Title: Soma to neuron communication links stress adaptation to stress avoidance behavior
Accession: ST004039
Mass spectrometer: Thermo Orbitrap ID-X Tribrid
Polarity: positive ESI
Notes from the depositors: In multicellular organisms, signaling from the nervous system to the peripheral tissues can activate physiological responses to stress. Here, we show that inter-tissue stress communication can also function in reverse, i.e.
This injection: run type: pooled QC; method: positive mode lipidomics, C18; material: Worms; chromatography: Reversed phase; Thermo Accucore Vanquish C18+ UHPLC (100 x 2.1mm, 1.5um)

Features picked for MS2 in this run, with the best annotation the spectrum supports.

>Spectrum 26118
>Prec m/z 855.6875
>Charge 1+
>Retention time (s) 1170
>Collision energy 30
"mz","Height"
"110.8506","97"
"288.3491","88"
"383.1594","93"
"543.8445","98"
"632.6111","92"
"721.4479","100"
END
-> Unknown.

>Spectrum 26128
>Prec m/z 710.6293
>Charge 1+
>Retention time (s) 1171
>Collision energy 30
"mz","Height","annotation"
"81.0699","16","C6H9+"
"85.0649","21","C5H9O+"
"95.0856","45","C7H11+"
"99.0802","17","C6H11O+"
"109.1013","22","C8H13+"
"397.3316","23","C24H45O4+"
"409.3303","18","C25H45O4+"
"411.3483","37",""
"423.3467","100","C26H47O4+"
"425.3627","72","C26H49O4+"
"437.3602","43",""
"563.5060","23",""
"577.5184","35","C37H69O4+ (loss of C6H15NO2)"
"591.5398","36",""
END
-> The ion is C43H84NO6+. Likely class: Glycerolipids. Estimated probability 0.99.

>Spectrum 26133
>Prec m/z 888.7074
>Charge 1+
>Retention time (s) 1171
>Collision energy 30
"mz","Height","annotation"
"93.0697","43","C7H9+"
"95.0856","84","C7H11+"
"109.1009","44","C8H13+"
"117.0697","51","C9H9+"
"119.0853","39","C9H11+"
"121.1011","53","C9H13+"
"131.0856","56","C10H11+"
"133.1008","50","C10H13+"
"135.1171","41","C10H15+"
"145.1014","42","C11H13+"
"161.1319","54","C12H17+"
"187.1488","47",""
"201.1642","52","C15H21+"
"575.5035","100","C37H67O4+"
END
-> The ion is C57H94NO6+. Likely class: Glycerolipids. Estimated probability 1.00.
